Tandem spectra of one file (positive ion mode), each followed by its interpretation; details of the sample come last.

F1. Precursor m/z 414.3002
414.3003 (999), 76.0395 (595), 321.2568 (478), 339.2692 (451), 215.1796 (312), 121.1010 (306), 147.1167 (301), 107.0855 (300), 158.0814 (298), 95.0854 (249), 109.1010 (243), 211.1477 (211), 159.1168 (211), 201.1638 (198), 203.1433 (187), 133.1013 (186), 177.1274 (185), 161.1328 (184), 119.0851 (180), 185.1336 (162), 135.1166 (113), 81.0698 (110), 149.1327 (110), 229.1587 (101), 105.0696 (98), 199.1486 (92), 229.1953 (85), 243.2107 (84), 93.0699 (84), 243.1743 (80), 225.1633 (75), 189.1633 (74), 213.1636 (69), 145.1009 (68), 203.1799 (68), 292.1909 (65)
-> [M+H-2H2O]+ of Glycoursodeoxycholic acid (C26H43NO5); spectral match. CC(CCC(=O)NCC(=O)O)C1CCC2C3C(O)CC4CC(O)CCC4(C)C3CCC12C Could also be glycodeoxycholic acid (CC(CCC(=O)NCC(=O)O)C1CCC2C3CCC4CC(O)CCC4(C)C3CC(O)C12C). (Lipids and lipid-like molecules > Steroids and steroid derivatives). Retention 5.1 min.
Peak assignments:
- 414.3003 precursor
- 339.2692 C24H35O+ (loss of C2H5NO2)
- 321.2568 C24H33+ (loss of C2H7NO3)
- 243.2107 C18H27+
- 229.1953 C17H25+
- 229.1587 C16H21O+
- 225.1633 C17H21+
- 215.1796 C16H23+
- 213.1636 C16H21+
- 211.1477 C16H19+
- 203.1799 C15H23+
- 201.1638 C15H21+
- 199.1486 C15H19+
- 189.1633 C14H21+
- 177.1274 C12H17O+
- 161.1328 C12H17+
- 159.1168 C12H15+
- 158.0814 C7H12NO3+
- 149.1327 C11H17+
- 147.1167 C11H15+
- 145.1009 C11H13+
- 135.1166 C10H15+
- 133.1013 C10H13+
- 121.1010 C9H13+
- 119.0851 C9H11+
- 109.1010 C8H13+
- 107.0855 C8H11+
- 105.0696 C8H9+
- 95.0854 C7H11+
- 93.0699 C7H9+
- 81.0698 C6H9+
- 76.0395 C2H6NO2+

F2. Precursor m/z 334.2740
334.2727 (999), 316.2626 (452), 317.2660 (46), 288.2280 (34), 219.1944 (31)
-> Composition C21H36NO2+; not identified further. Confidence 1.00. Retention 5.2 min.
Peak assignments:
- 334.2727 precursor
- 316.2626 C21H34NO+ (loss of H2O)

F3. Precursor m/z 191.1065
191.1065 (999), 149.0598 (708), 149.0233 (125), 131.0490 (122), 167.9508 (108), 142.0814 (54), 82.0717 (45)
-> Composition C12H15O2+; not identified further. Confidence 1.00. Retention 5.2 min.
Peak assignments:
- 191.1065 precursor
- 149.0598 C9H9O2+ (loss of C3H6)
- 131.0490 C9H7O+ (loss of C3H8O)
Possible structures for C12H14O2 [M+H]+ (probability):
- Propyl cinnamate, CCCOC(=O)C=Cc1ccccc1: 0.45
- Isopropyl cinnamate, CC(C)OC(=O)C=Cc1ccccc1: 0.20
- something else: 0.35

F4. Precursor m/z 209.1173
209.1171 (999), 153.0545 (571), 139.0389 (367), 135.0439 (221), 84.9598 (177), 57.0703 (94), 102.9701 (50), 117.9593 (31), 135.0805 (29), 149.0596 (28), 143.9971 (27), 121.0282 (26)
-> Composition C12H17O3+; not identified further. Confidence 1.00. Retention 5.2 min.
Peak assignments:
- 209.1171 precursor
- 153.0545 C8H9O3+ (loss of C4H8)
- 149.0596 C9H9O2+ (loss of C3H8O)
- 139.0389 C7H7O3+ (loss of C5H10)
- 135.0805 C9H11O+ (loss of C3H6O2)
- 135.0439 C8H7O2+ (loss of C4H10O)
- 121.0282 C7H5O2+ (loss of C5H12O)
- 57.0703 C4H9+
Possible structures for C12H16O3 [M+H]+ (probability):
- 1-(2,4-dihydroxyphenyl)-3-methylpentan-1-one, CCC(C)CC(=O)c1ccc(O)cc1O: 0.11
- 1-(2,4-dihydroxyphenyl)-3,3-dimethylbutan-1-one, CC(C)(C)CC(=O)c1ccc(O)cc1O: 0.03
- something else: 0.86

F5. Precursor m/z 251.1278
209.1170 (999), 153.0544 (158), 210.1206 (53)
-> Composition C14H19O4+; not identified further. Confidence 1.00. Retention 5.2 min.
Peak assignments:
- 209.1170 C12H17O3+ (loss of C2H2O)
- 153.0544 C8H9O3+ (loss of C6H10O)
Possible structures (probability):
- CCCCCc1oc(CCC(=O)O)c(C(=O)O)c1C as [M+H-H2O]+: 0.12
- (7-methoxy-2,2-dimethyl-3,4-dihydrochromen-6-yl) acetate, COc1cc2c(cc1OC(C)=O)CCC(C)(C)O2 as [M+H]+: 0.10
- something else: 0.78

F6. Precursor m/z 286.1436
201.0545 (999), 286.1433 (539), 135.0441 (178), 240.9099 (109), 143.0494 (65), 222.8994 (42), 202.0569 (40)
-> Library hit: Piperine; C17H19NO3; [M+H]+; O=C(C=CC=Cc1ccc2c(c1)OCO2)N1CCCCC1. A positional isomer or stereoisomer could give the same spectrum. Belongs to Alkaloids and derivatives. Retention 5.3 min.
Peak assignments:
- 286.1433 precursor
- 201.0545 C12H9O3+ (piece *C(=O)C=CC=Cc1ccc2c(c1)OCO2)
- 143.0494 C10H7O+
- 135.0441 C8H7O2+

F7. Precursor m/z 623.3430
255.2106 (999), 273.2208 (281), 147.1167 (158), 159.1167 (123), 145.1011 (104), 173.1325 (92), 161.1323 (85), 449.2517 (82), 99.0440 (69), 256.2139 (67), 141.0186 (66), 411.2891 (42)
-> Likely formula C33H50O11 ([M+H]+, ion C33H51O11+). Likely class: Steroids and steroid derivatives. Confidence 0.95. Retention 5.4 min.
Peak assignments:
- 449.2517 C25H37O7+
- 411.2891 C27H39O3+
- 273.2208 C19H29O+
- 255.2106 C19H27+
- 173.1325 C13H17+
- 161.1323 C12H17+
- 159.1167 C12H15+
- 147.1167 C11H15+
- 145.1011 C11H13+
- 141.0186 C6H5O4+
- 99.0440 C5H7O2+
Possible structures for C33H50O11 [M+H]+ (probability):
- CC1C2C(CC3C4CCC5CC(OC6OC(C(=O)O)C(O)C(O)C6O)CCC5(C)C4CCC32C)OC12CCC(C(=O)O)CO2 (in silico): 0.14
- something else: 0.86

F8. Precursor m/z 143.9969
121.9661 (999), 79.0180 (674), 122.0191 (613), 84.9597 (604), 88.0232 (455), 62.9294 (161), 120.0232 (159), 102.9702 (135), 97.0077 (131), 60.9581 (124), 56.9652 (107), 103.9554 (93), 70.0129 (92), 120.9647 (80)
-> Unassigned. Retention 5.4 min.

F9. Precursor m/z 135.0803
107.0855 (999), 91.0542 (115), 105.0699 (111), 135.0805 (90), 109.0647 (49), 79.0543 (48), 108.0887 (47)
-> Composition C9H11O+; not identified further. Likely class: Benzene and substituted derivatives. Confidence 1.00. Retention 5.5 min.
Peak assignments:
- 135.0805 precursor
- 109.0647 C7H9O+ (loss of C2H2)
- 107.0855 C8H11+ (loss of CO)
- 105.0699 C8H9+ (loss of CH2O)
- 91.0542 C7H7+ (loss of C2H4O)
- 79.0543 C6H7+ (loss of C3H4O)

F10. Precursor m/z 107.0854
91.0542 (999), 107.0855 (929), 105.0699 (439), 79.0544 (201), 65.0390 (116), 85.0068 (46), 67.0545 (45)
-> Composition C8H11+; not identified further. Confidence 1.00. Retention 5.6 min.
Peak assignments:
- 107.0855 precursor
- 91.0542 C7H7+ (loss of CH4)
- 79.0544 C6H7+ (loss of C2H4)
- 67.0545 C5H7+ (loss of C3H4)
- 65.0390 C5H5+ (loss of C3H6)

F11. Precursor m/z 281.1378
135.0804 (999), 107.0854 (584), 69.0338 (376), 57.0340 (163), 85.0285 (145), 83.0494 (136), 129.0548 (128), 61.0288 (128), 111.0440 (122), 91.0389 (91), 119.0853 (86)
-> Composition C15H21O5+; not identified further. Confidence 1.00. Retention 5.6 min.
Peak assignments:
- 135.0804 C9H11O+
- 129.0548 C6H9O3+
- 119.0853 C9H11+
- 111.0440 C6H7O2+
- 107.0854 C8H11+
- 91.0389 C3H7O3+
- 85.0285 C4H5O2+
- 83.0494 C5H7O+
- 69.0338 C4H5O+
- 61.0288 C2H5O2+
- 57.0340 C3H5O+
Possible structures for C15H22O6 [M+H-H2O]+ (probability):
- Cc1ccc(C2OC(CO)C(O)C(C(O)CO)O2)cc1C: 0.27
- Cc1ccc(C2OCC(O)C(C(O)C(O)CO)O2)cc1C: 0.09
- Cc1ccc(C2OCC(O)C(C(O)C(O)CO)O2)c(C)c1: 0.07
- something else: 0.57

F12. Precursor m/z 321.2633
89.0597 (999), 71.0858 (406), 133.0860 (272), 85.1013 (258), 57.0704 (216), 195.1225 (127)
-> Likely formula C17H36O5 ([M+H]+, ion C17H37O5+). Likely class: Organooxygen compounds. Confidence 0.99. Retention 5.9 min.
Peak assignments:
- 195.1225 C8H19O5+
- 85.1013 C6H13+
- 71.0858 C5H11+
- 57.0704 C4H9+
Possible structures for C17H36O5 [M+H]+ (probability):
- 2-[2-[2-(2-nonoxyethoxy)ethoxy]ethoxy]ethanol, CCCCCCCCCOCCOCCOCCOCCO: 0.30
- 2-[2-[2-[2-(7-methyloctoxy)ethoxy]ethoxy]ethoxy]ethanol, CC(C)CCCCCCOCCOCCOCCOCCO: 0.04
- something else: 0.66

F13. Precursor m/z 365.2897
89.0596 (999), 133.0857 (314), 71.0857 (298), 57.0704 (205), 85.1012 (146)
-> Likely formula C19H40O6 ([M+H]+, ion C19H41O6+). Likely class: Organooxygen compounds. Confidence 0.97. Retention 5.9 min.
Peak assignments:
- 133.0857 C6H13O3+
- 89.0596 C4H9O2+
- 85.1012 C6H13+
- 71.0857 C5H11+
- 57.0704 C4H9+
Possible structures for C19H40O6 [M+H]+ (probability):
- 3,6,9,12,15-Pentaoxatetracosan-1-ol, CCCCCCCCCOCCOCCOCCOCCOCCO: 0.30
- CC(C)CCCCCCOCCOCCOCCOCCOCCO: 0.12
- CCCCCC(C)CCOCCOCCOCCOCCOCCO: 0.04
- CCC(C)CCCCCOCCOCCOCCOCCOCCO: 0.04
- something else: 0.50

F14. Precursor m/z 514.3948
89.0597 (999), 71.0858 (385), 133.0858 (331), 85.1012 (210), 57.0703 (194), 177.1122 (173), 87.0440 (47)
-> Likely formula C25H52O9 ([M+NH4]+, ion C25H56NO9+). Likely class: Organooxygen compounds. Confidence 0.96. Retention 5.9 min.
Peak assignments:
- 177.1122 C8H17O4+
- 133.0858 C6H13O3+
- 89.0597 C4H9O2+
- 87.0440 C4H7O2+
- 85.1012 C6H13+
- 71.0858 C5H11+
- 57.0703 C4H9+
Possible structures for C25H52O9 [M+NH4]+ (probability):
- CCCCCCCCCOCCOCCOCCOCCOCCOCCOCCOCCO: 0.46
- CC(C)CCCCCCOCCOCCOCCOCCOCCOCCOCCOCCO (in silico): 0.03
- something else: 0.51

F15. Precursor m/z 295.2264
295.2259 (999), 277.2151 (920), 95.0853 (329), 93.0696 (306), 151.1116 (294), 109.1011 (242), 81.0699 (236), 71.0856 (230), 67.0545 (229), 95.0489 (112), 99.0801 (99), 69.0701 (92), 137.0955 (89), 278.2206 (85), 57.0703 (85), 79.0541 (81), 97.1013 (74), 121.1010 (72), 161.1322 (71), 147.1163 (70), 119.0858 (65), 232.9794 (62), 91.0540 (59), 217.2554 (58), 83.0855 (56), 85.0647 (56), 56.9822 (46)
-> Composition C18H31O3+; not identified further. Confidence 1.00. Retention 6.0 min.
Peak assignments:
- 295.2259 precursor
- 277.2151 C18H29O2+ (loss of H2O)
- 161.1322 C12H17+
- 151.1116 C10H15O+
- 147.1163 C11H15+
- 137.0955 C9H13O+
- 121.1010 C9H13+
- 119.0858 C9H11+
- 109.1011 C8H13+
- 99.0801 C6H11O+
- 97.1013 C7H13+
- 95.0853 C7H11+
- 95.0489 C6H7O+
- 93.0696 C7H9+
- 91.0540 C7H7+
- 85.0647 C5H9O+
- 83.0855 C6H11+
- 81.0699 C6H9+
- 79.0541 C6H7+
- 71.0856 C5H11+
- 69.0701 C5H9+
- 67.0545 C5H7+
- 57.0703 C4H9+

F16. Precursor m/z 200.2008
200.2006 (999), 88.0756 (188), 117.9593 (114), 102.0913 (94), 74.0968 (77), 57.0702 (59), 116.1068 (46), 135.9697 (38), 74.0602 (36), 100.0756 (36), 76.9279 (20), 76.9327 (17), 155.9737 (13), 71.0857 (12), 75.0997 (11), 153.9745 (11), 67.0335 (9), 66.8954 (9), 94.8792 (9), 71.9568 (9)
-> Likely formula C12H25NO ([M+H]+, ion C12H26NO+). Likely class: Fatty Acyls. Confidence 0.99. Retention 6.0 min.
Peak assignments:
- 200.2006 precursor
- 116.1068 C6H14NO+ (loss of C6H12)
- 102.0913 C5H12NO+ (loss of C7H14)
- 100.0756 C5H10NO+
- 88.0756 C4H10NO+
- 74.0968 C4H12N+
- 74.0602 C3H8NO+
- 71.0857 C5H11+
- 57.0702 C4H9+
Possible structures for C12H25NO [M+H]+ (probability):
- N,N-diethyloctanamide, CCCCCCCC(=O)N(CC)CC: 0.09
- Dodecanamide, CCCCCCCCCCCC(N)=O: 0.07
- something else: 0.84

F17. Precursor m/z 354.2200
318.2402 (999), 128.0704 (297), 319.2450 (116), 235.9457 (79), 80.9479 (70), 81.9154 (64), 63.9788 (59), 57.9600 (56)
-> No confident match or formula. Retention 6.1 min.

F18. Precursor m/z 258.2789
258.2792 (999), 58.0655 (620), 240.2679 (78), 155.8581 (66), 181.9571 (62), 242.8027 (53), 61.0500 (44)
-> Composition C16H36NO+; not identified further. Confidence 0.98. Retention 6.2 min.
Peak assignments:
- 258.2792 precursor
- 240.2679 C16H34N+ (loss of H2O)
- 58.0655 C3H8N+

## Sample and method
Sample origin: Homo sapiens
Mass spectrometer: Q Exactive
Run details: clinical group: sleep deprivation; method: C18 positive mode Q Exactive; time: Visit2; sampling clock time: 23:15; material: blood plasma; extract: methanol-water (4:1)
Study: ONR Primary - Human-Plasma
Repository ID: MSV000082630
